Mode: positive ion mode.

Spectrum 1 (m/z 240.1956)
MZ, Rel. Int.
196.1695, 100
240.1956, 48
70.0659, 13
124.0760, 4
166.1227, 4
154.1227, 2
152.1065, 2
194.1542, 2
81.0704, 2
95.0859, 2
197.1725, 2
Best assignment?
The ion is C14H26NO2+. Collision energy 27.5.
Assigned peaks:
  70.0659 C4H8N+
  124.0760 C7H10NO+
  166.1227 C10H16NO+ loss of C4H10O
  196.1695 C12H22NO+ loss of C2H4O
  240.1956 precursor

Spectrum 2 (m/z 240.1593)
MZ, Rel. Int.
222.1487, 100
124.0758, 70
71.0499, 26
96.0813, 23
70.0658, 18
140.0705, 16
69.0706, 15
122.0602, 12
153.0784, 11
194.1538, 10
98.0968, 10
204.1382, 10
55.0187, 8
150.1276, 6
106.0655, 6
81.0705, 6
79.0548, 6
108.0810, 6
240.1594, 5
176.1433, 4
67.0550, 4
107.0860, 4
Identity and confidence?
Likely formula C13H21NO3 ([M+H]+, ion C13H22NO3+). Collision energy 27.5.
Assigned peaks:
  55.0187 C3H3O+
  67.0550 C5H7+
  69.0706 C5H9+
  70.0658 C4H8N+
  71.0499 C4H7O+
  79.0548 C6H7+
  81.0705 C6H9+
  96.0813 C6H10N+
  98.0968 C6H12N+
  106.0655 C7H8N+
  108.0810 C7H10N+
  122.0602 C7H8NO+
  124.0758 C7H10NO+
  140.0705 C7H10NO2+
  150.1276 C10H16N+ loss of C3H6O3
  153.0784 C8H11NO2+•
  176.1433 C12H18N+ loss of CH2O2 + H2O
  194.1538 C12H20NO+ loss of CH2O2
  204.1382 C13H18NO+ loss of 2 H2O
  222.1487 C13H20NO2+ loss of H2O
  240.1594 precursor

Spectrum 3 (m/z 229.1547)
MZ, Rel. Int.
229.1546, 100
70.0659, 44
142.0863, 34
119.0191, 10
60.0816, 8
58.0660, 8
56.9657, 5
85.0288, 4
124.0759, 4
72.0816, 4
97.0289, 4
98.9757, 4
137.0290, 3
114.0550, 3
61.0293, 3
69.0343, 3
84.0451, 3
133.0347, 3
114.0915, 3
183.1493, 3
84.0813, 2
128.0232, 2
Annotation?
The ion is C11H21N2O3+. Class: Carboxylic acids and derivatives. Collision energy 27.5.
Assigned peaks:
  58.0660 C3H8N+
  60.0816 C3H10N+
  61.0293 C2H5O2+
  69.0343 C4H5O+
  70.0659 C4H8N+
  72.0816 C4H10N+
  84.0451 C4H6NO+
  84.0813 C5H10N+
  85.0288 C4H5O2+
  97.0289 C5H5O2+
  114.0550 C5H8NO2+
  114.0915 C6H12NO+
  124.0759 C7H10NO+
  142.0863 C7H12NO2+ loss of C4H9NO
  183.1493 C10H19N2O+ loss of CH2O2
  229.1546 precursor
Candidates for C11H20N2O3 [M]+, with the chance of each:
  Tmap, CC(C(=O)N1CCCC1C(=O)[O-])[N+](C)(C)C: 0.30
  none of these: 0.70

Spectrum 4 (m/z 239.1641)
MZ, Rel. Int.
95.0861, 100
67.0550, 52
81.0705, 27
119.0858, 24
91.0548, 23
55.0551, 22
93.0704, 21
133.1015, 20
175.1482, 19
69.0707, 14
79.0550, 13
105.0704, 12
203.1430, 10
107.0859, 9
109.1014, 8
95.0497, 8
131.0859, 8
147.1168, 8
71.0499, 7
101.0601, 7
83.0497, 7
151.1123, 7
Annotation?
The ion is C14H23O3+. Collision energy 27.5.
Assigned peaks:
  55.0551 C4H7+
  67.0550 C5H7+
  69.0707 C5H9+
  71.0499 C4H7O+
  79.0550 C6H7+
  81.0705 C6H9+
  83.0497 C5H7O+
  91.0548 C7H7+
  93.0704 C7H9+
  95.0497 C6H7O+
  95.0861 C7H11+
  101.0601 C5H9O2+
  105.0704 C8H9+
  107.0859 C8H11+
  109.1014 C8H13+
  119.0858 C9H11+
  131.0859 C10H11+
  133.1015 C10H13+
  147.1168 C11H15+ loss of C3H8O3
  151.1123 C10H15O+ loss of C4H8O2
  175.1482 C13H19+ loss of CH2O2 + H2O
  203.1430 C14H19O+ loss of 2 H2O

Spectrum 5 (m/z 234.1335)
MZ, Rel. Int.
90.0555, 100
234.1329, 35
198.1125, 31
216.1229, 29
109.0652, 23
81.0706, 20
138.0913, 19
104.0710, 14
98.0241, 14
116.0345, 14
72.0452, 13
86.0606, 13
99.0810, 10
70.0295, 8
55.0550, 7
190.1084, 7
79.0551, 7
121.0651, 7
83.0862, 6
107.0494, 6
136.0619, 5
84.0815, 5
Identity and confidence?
Likely formula C10H19NO5 ([M+H]+, ion C10H20NO5+). Collision energy 27.5.
Assigned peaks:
  55.0550 C4H7+
  70.0295 C3H4NO+
  72.0452 C3H6NO+
  79.0551 C6H7+
  81.0706 C6H9+
  83.0862 C6H11+
  84.0815 C5H10N+
  86.0606 C4H8NO+
  90.0555 C3H8NO2+
  98.0241 C4H4NO2+
  99.0810 C6H11O+
  104.0710 C4H10NO2+
  107.0494 C7H7O+
  109.0652 C7H9O+
  116.0345 C4H6NO3+
  121.0651 C8H9O+
  138.0913 C8H12NO+ loss of C2H8O4
  190.1084 C8H16NO4+ loss of C2H4O
  198.1125 C10H16NO3+ loss of 2 H2O
  216.1229 C10H18NO4+ loss of H2O
  234.1329 precursor
Candidates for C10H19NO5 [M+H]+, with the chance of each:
  CC(O)C(C)(C)C(O)C(=O)NCCC(=O)O: 0.20
  CCC(C)(CO)C(O)C(=O)NCCC(=O)O (in silico): 0.10
  CC(C)(CCO)C(O)C(=O)NCCC(=O)O: 0.03
  none of these: 0.67

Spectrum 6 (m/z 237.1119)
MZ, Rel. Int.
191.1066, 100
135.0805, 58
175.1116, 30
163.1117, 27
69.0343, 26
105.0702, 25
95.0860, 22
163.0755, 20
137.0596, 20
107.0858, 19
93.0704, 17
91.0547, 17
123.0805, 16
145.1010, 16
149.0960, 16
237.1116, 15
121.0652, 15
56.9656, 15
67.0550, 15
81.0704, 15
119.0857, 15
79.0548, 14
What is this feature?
Level 4: C13H16O4 | [M+H]+. Collision energy 27.5.
Assigned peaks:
  67.0550 C5H7+
  69.0343 C4H5O+
  79.0548 C6H7+
  81.0704 C6H9+
  91.0547 C7H7+
  93.0704 C7H9+
  95.0860 C7H11+
  105.0702 C8H9+
  107.0858 C8H11+
  119.0857 C9H11+
  121.0652 C8H9O+
  123.0805 C8H11O+
  135.0805 C9H11O+
  137.0596 C8H9O2+
  145.1010 C11H13+ loss of C2H4O4
  149.0960 C10H13O+ loss of C3H4O3
  163.0755 C10H11O2+ loss of C3H6O2
  163.1117 C11H15O+ loss of C2H2O3
  175.1116 C12H15O+ loss of CH2O3
  191.1066 C12H15O2+ loss of CH2O2
  237.1116 precursor

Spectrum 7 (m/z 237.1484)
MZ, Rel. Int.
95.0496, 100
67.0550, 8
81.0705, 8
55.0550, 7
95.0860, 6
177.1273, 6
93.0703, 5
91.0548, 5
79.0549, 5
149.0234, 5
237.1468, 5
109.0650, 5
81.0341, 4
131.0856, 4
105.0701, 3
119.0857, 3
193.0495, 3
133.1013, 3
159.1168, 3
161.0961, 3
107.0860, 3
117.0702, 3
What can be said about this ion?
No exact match. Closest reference: FA 18:3;O2 ([M+H-H2O]+ 293.2111), shifted by -56.0626 (-C4H8). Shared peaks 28, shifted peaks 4. That gives C14H21O3+. The scaffold is a hypothesis. Collision energy 27.5.
Assigned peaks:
  55.0550 C4H7+
  67.0550 C5H7+
  79.0549 C6H7+
  81.0341 C5H5O+
  81.0705 C6H9+
  91.0548 C7H7+
  93.0703 C7H9+
  95.0496 C6H7O+
  95.0860 C7H11+
  105.0701 C8H9+
  107.0860 C8H11+
  109.0650 C7H9O+
  117.0702 C9H9+
  119.0857 C9H11+
  131.0856 C10H11+
  133.1013 C10H13+
  159.1168 C12H15+ loss of C2H6O3
  177.1273 C12H17O+ loss of C2H4O2
  237.1468 precursor

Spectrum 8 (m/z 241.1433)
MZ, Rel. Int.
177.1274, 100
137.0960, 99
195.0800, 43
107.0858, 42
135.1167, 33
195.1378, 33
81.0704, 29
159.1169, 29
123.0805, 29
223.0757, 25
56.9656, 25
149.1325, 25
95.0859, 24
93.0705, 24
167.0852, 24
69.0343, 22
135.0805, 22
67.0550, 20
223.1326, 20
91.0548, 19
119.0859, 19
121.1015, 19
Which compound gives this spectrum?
Likely formula C13H20O4 ([M+H]+, ion C13H21O4+). Collision energy 27.5.
Assigned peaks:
  67.0550 C5H7+
  69.0343 C4H5O+
  81.0704 C6H9+
  91.0548 C7H7+
  93.0705 C7H9+
  95.0859 C7H11+
  107.0858 C8H11+
  119.0859 C9H11+
  121.1015 C9H13+
  123.0805 C8H11O+
  135.0805 C9H11O+
  135.1167 C10H15+
  137.0960 C9H13O+
  149.1325 C11H17+ loss of C2H4O4
  159.1169 C12H15+ loss of CH6O4
  177.1274 C12H17O+ loss of CH2O2 + H2O
  195.1378 C12H19O2+ loss of CH2O2
  223.1326 C13H19O3+ loss of H2O

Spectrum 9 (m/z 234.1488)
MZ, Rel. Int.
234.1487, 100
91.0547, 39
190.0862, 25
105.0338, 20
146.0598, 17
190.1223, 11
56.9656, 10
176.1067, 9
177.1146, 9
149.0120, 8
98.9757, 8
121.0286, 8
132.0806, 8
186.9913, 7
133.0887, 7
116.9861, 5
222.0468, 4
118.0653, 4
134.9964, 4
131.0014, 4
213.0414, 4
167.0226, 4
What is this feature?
The ion is C14H20NO2+. Collision energy 27.5.
Assigned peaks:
  91.0547 C7H7+
  105.0338 C7H5O+
  118.0653 C8H8N+
  121.0286 C7H5O2+
  132.0806 C9H10N+
  146.0598 C9H8NO+ loss of C5H12O
  176.1067 C11H14NO+ loss of C3H6O
  190.0862 C11H12NO2+ loss of C3H8
  190.1223 C12H16NO+ loss of C2H4O
  234.1487 precursor

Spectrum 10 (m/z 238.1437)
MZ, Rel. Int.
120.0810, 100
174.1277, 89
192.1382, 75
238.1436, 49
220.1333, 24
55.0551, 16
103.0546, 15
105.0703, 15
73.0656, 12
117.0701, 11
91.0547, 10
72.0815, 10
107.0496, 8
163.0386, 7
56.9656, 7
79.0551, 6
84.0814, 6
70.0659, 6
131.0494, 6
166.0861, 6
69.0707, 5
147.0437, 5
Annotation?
Likely formula C13H19NO3 ([M+H]+, ion C13H20NO3+). Collision energy 27.5.
Assigned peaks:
  55.0551 C4H7+
  69.0707 C5H9+
  70.0659 C4H8N+
  72.0815 C4H10N+
  73.0656 C4H9O+
  79.0551 C6H7+
  84.0814 C5H10N+
  91.0547 C7H7+
  103.0546 C8H7+
  105.0703 C8H9+
  107.0496 C7H7O+
  117.0701 C9H9+
  120.0810 C8H10N+
  166.0861 C9H12NO2+ loss of C4H8O
  174.1277 C12H16N+ loss of CH2O2 + H2O
  192.1382 C12H18NO+ loss of CH2O2
  220.1333 C13H18NO2+ loss of H2O
  238.1436 precursor
Candidates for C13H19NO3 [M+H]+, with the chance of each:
  CC(O)C(C)NC(Cc1ccccc1)C(=O)O (in silico): 0.16
  none of these: 0.84

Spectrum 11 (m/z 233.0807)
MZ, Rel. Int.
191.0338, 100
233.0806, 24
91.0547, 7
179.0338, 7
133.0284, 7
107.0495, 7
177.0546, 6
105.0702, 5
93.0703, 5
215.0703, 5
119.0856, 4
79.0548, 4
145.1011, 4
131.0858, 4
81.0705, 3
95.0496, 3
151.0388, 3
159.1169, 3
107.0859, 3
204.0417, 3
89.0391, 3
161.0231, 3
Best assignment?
The ion is C13H13O4+. Collision energy 27.5.
Assigned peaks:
  79.0548 C6H7+
  91.0547 C7H7+
  93.0703 C7H9+
  105.0702 C8H9+
  107.0495 C7H7O+
  119.0856 C9H11+
  133.0284 C8H5O2+
  145.1011 C11H13+ loss of C2O4
  177.0546 C10H9O3+ loss of C3H4O
  179.0338 C9H7O4+ loss of C4H6
  191.0338 C10H7O4+ loss of C3H6
  215.0703 C13H11O3+ loss of H2O
  233.0806 precursor

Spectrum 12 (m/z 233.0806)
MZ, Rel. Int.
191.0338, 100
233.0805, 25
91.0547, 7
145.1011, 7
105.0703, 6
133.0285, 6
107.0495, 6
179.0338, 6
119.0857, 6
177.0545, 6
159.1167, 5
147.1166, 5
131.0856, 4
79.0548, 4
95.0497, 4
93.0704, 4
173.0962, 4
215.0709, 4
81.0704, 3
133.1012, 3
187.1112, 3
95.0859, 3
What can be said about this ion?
The ion is C13H13O4+. Collision energy 27.5.
Assigned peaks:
  79.0548 C6H7+
  91.0547 C7H7+
  105.0703 C8H9+
  107.0495 C7H7O+
  119.0857 C9H11+
  131.0856 C10H11+
  133.0285 C8H5O2+
  145.1011 C11H13+ loss of C2O4
  177.0545 C10H9O3+ loss of C3H4O
  179.0338 C9H7O4+ loss of C4H6
  191.0338 C10H7O4+ loss of C3H6
  233.0805 precursor

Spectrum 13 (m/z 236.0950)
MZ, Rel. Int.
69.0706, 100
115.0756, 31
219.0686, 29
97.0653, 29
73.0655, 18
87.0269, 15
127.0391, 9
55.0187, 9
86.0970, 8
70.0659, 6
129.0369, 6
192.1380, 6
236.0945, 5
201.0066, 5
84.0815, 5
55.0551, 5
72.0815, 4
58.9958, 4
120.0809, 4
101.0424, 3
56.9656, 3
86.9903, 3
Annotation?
The ion is C9H18NO4S+. Class: Carboxylic acids and derivatives. Collision energy 27.5.
Assigned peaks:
  55.0187 C3H3O+
  55.0551 C4H7+
  69.0706 C5H9+
  70.0659 C4H8N+
  72.0815 C4H10N+
  73.0655 C4H9O+
  84.0815 C5H10N+
  86.0970 C5H12N+
  87.0269 C4H7S+
  97.0653 C6H9O+
  115.0756 C6H11O2+
  127.0391 C6H7O3+
  129.0369 C6H9OS+
  219.0686 C9H15O4S+ loss of NH3
  236.0945 precursor

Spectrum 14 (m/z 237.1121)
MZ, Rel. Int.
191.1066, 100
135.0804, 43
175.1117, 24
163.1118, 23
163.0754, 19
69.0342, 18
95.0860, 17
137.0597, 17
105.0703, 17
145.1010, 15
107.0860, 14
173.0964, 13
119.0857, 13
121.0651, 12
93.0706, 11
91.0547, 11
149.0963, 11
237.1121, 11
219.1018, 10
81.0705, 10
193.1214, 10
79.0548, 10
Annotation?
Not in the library, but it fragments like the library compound (CC(C(=O)O)=C1CCC2(C)CCC(=O)C(C)C2C1=O) offset by -28.0313 = -C2H4. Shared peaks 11, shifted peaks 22. Likely C13H16O4, observed as [M+H]+. The formula is firmer than the structure. Collision energy 27.5.
Assigned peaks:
  69.0342 C4H5O+
  79.0548 C6H7+
  81.0705 C6H9+
  91.0547 C7H7+
  93.0706 C7H9+
  95.0860 C7H11+
  105.0703 C8H9+
  107.0860 C8H11+
  119.0857 C9H11+
  121.0651 C8H9O+
  135.0804 C9H11O+
  145.1010 C11H13+ loss of C2H4O4
  149.0963 C10H13O+ loss of C3H4O3
  163.0754 C10H11O2+ loss of C3H6O2
  163.1118 C11H15O+ loss of C2H2O3
  173.0964 C12H13O+ loss of CH2O2 + H2O
  175.1117 C12H15O+ loss of CH2O3
  191.1066 C12H15O2+ loss of CH2O2
  219.1018 C13H15O3+ loss of H2O
  237.1121 precursor

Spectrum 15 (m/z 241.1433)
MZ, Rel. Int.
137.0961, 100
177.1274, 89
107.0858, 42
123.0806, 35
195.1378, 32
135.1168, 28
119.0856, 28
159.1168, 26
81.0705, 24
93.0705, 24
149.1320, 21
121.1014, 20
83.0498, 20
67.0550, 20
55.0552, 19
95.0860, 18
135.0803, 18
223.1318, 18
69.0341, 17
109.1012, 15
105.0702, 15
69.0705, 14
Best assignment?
Likely formula C13H20O4 ([M+H]+, ion C13H21O4+). Collision energy 27.5.
Assigned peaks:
  55.0552 C4H7+
  67.0550 C5H7+
  69.0341 C4H5O+
  69.0705 C5H9+
  81.0705 C6H9+
  83.0498 C5H7O+
  93.0705 C7H9+
  95.0860 C7H11+
  105.0702 C8H9+
  107.0858 C8H11+
  109.1012 C8H13+
  119.0856 C9H11+
  121.1014 C9H13+
  123.0806 C8H11O+
  135.0803 C9H11O+
  135.1168 C10H15+
  137.0961 C9H13O+
  149.1320 C11H17+ loss of C2H4O4
  159.1168 C12H15+ loss of CH6O4
  177.1274 C12H17O+ loss of CH2O2 + H2O
  195.1378 C12H19O2+ loss of CH2O2

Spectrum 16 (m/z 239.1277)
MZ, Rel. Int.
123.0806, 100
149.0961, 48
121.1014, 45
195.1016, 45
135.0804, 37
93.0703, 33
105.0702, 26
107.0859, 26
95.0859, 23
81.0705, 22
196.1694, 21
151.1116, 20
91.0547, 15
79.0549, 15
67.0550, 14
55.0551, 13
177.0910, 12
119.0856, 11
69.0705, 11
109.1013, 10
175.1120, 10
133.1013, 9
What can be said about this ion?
Likely formula C13H18O4 ([M+H]+, ion C13H19O4+). Collision energy 27.5.
Assigned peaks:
  55.0551 C4H7+
  67.0550 C5H7+
  69.0705 C5H9+
  79.0549 C6H7+
  81.0705 C6H9+
  91.0547 C7H7+
  93.0703 C7H9+
  95.0859 C7H11+
  105.0702 C8H9+
  107.0859 C8H11+
  109.1013 C8H13+
  119.0856 C9H11+
  121.1014 C9H13+
  123.0806 C8H11O+
  133.1013 C10H13+
  135.0804 C9H11O+
  149.0961 C10H13O+ loss of C3H6O3
  151.1116 C10H15O+ loss of C3H4O3
  175.1120 C12H15O+ loss of CH2O2 + H2O
  177.0910 C11H13O2+ loss of C2H6O2
  195.1016 C11H15O3+ loss of C2H4O

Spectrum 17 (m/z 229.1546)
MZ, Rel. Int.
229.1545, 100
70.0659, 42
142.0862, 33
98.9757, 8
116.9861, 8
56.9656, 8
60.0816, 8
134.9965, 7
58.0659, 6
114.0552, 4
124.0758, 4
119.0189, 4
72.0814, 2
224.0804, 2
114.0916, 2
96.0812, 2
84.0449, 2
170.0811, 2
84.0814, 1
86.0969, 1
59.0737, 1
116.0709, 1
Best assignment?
The ion is C11H21N2O3+. Class: Carboxylic acids and derivatives. Collision energy 27.5.
Assigned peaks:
  58.0659 C3H8N+
  60.0816 C3H10N+
  70.0659 C4H8N+
  72.0814 C4H10N+
  84.0449 C4H6NO+
  96.0812 C6H10N+
  114.0552 C5H8NO2+
  114.0916 C6H12NO+
  124.0758 C7H10NO+
  142.0862 C7H12NO2+ loss of C4H9NO
  170.0811 C8H12NO3+ loss of C3H9N
  229.1545 precursor
Candidates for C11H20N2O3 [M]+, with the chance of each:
  Tmap, CC(C(=O)N1CCCC1C(=O)[O-])[N+](C)(C)C: 0.30
  none of these: 0.70

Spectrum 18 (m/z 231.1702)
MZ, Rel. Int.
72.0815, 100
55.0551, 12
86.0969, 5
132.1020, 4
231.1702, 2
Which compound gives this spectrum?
Likely formula C11H22N2O3 ([M+H]+, ion C11H23N2O3+). Class: Carboxylic acids and derivatives. Collision energy 27.5.
Assigned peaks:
  55.0551 C4H7+
  72.0815 C4H10N+
  86.0969 C5H12N+
  231.1702 precursor
Candidates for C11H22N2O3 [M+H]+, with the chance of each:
  Valylleucine, CC(C)CC(NC(=O)C(N)C(C)C)C(=O)O: 0.08
  ValylIsoleucine, CCC(C)C(NC(=O)C(N)C(C)C)C(=O)O: 0.05
  none of these: 0.87

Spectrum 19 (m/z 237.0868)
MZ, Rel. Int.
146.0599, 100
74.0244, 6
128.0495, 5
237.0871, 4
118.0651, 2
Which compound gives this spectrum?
The ion is C11H13N2O4+. Collision energy 27.5.
Assigned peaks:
  74.0244 C2H4NO2+
  128.0495 C9H6N+
  146.0599 C9H8NO+ loss of C2H5NO3
  237.0871 precursor
Candidates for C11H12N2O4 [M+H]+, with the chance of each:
  3-(3-hydroxy-2-oxo-2,3-dihydro-1H-indol-3-yl)-alanine, NC(CC1(O)C(=O)Nc2ccccc21)C(=O)O: 0.34
  O=C(O)C(Cc1c[nH]c2ccc(O)cc12)NO: 0.06
  Formylkynurenine, NC(CC(=O)c1ccccc1NC=O)C(=O)O: 0.04
  none of these: 0.56

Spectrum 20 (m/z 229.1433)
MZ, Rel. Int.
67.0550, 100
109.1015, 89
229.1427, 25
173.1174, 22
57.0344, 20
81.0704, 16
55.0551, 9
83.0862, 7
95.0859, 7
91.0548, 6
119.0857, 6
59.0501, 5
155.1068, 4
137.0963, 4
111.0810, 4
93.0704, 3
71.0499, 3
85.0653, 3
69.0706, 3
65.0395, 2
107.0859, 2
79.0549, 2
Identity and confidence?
Likely formula C12H20O4 ([M+H]+, ion C12H21O4+). Collision energy 27.5.
Assigned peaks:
  55.0551 C4H7+
  57.0344 C3H5O+
  59.0501 C3H7O+
  67.0550 C5H7+
  81.0704 C6H9+
  83.0862 C6H11+
  91.0548 C7H7+
  95.0859 C7H11+
  109.1015 C8H13+
  119.0857 C9H11+
  137.0963 C9H13O+ loss of C3H8O3
  155.1068 C9H15O2+ loss of C3H6O2
  173.1174 C9H17O3+ loss of C3H4O
  229.1427 precursor

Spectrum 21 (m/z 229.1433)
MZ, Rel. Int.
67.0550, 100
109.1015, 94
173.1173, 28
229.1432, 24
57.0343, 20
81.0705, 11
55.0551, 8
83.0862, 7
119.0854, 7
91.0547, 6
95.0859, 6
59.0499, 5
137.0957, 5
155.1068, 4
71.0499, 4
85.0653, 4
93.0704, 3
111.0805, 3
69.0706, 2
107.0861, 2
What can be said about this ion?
Likely formula C12H20O4 ([M+H]+, ion C12H21O4+). Collision energy 27.5.
Assigned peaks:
  55.0551 C4H7+
  57.0343 C3H5O+
  59.0499 C3H7O+
  67.0550 C5H7+
  81.0705 C6H9+
  83.0862 C6H11+
  91.0547 C7H7+
  95.0859 C7H11+
  109.1015 C8H13+
  119.0854 C9H11+
  137.0957 C9H13O+ loss of C3H8O3
  155.1068 C9H15O2+ loss of C3H6O2
  173.1173 C9H17O3+ loss of C3H4O
  229.1432 precursor

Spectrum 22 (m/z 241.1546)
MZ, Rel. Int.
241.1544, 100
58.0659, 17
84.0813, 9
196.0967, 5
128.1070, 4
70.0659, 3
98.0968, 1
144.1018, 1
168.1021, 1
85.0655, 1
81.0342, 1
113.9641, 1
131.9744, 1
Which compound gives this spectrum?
The ion is C12H21N2O3+. Collision energy 27.5.
Assigned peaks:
  58.0659 C3H8N+
  70.0659 C4H8N+
  84.0813 C5H10N+
  98.0968 C6H12N+
  128.1070 C7H14NO+
  144.1018 C7H14NO2+ loss of C5H7NO
  168.1021 C9H14NO2+ loss of C3H7NO
  196.0967 C10H14NO3+ loss of C2H7N
  241.1544 precursor
Candidates, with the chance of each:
  N,N-dimethyl-prolyl-proline, C[N+]1(C)CCCC1C(=O)N1CCCC1C(=O)O as [M]+: 0.30
  CN(C)CCC=CC(=O)N1CCCC1C(=O)O as [M+H]+ (in silico): 0.03
  none of these: 0.67

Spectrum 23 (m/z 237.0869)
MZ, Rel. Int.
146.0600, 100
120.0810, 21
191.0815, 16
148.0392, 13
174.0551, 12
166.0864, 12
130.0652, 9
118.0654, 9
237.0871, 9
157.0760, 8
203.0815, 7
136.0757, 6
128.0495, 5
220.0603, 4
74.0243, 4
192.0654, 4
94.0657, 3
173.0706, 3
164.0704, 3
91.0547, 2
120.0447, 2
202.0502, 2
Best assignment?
Likely formula C11H12N2O4 ([M+H]+, ion C11H13N2O4+). Collision energy 27.5.
Assigned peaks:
  118.0654 C8H8N+
  120.0810 C8H10N+
  128.0495 C9H6N+
  130.0652 C9H8N+
  136.0757 C8H10NO+
  146.0600 C9H8NO+ loss of C2H5NO3
  148.0392 C8H6NO2+ loss of C3H7NO2
  157.0760 C10H9N2+ loss of CH4O4
  166.0864 C9H12NO2+ loss of C2HNO2
  174.0551 C10H8NO2+ loss of CH5NO2
  191.0815 C10H11N2O2+ loss of CH2O2
  220.0603 C11H10NO4+ loss of NH3
  237.0871 precursor
Candidates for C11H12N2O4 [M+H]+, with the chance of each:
  O=C(O)C1CC2(OO)c3ccccc3NC2N1: 0.21
  NC(CC12OOC1Nc1ccccc12)C(=O)O: 0.11
  Formylkynurenine, NC(CC(=O)c1ccccc1NC=O)C(=O)O: 0.08
  O=C(O)C1CC2c3ccccc3N(O)C2(O)N1: 0.07
  2-amino-3-[(3S)-3-hydroperoxyindol-3-yl]propanoic acid, NC(CC1(OO)C=Nc2ccccc21)C(=O)O: 0.06
  none of these: 0.47

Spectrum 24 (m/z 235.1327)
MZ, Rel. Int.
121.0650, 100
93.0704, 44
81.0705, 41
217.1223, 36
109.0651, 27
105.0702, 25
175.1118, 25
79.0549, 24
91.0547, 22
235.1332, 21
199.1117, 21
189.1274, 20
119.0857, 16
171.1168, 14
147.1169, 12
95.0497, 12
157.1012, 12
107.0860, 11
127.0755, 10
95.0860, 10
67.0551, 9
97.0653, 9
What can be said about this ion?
The ion is C14H19O3+. Collision energy 27.5.
Assigned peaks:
  67.0551 C5H7+
  79.0549 C6H7+
  81.0705 C6H9+
  91.0547 C7H7+
  93.0704 C7H9+
  95.0497 C6H7O+
  95.0860 C7H11+
  97.0653 C6H9O+
  105.0702 C8H9+
  107.0860 C8H11+
  109.0651 C7H9O+
  119.0857 C9H11+
  121.0650 C8H9O+
  127.0755 C7H11O2+
  147.1169 C11H15+ loss of C3H4O3
  157.1012 C12H13+ loss of C2H6O3
  171.1168 C13H15+ loss of CH2O2 + H2O
  175.1118 C12H15O+ loss of C2H4O2
  189.1274 C13H17O+ loss of CH2O2
  199.1117 C14H15O+ loss of 2 H2O
  217.1223 C14H17O2+ loss of H2O
  235.1332 precursor

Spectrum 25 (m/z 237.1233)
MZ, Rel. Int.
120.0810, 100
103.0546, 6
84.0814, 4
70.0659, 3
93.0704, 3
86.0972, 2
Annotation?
Likely formula C12H16N2O3 ([M+H]+, ion C12H17N2O3+). Class: Carboxylic acids and derivatives. Collision energy 27.5.
Assigned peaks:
  103.0546 C8H7+
  120.0810 C8H10N+
Candidates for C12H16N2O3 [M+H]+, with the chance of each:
  2-(ethylcarbamoylamino)-3-phenylpropanoic acid, CCNC(=O)NC(Cc1ccccc1)C(=O)O: 0.14
  Ala-phe, CC(N)C(=O)NC(Cc1ccccc1)C(=O)O: 0.11
  beta-Ala-Phe, NCCC(=O)NC(Cc1ccccc1)C(=O)O: 0.05
  none of these: 0.70

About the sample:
Organism listed for the study: Vachellia farnesiana
MS platform: Q Exactive
Dataset: Reference metabolome of Vachellia farnesiana, several tissues, redundant spectra removed
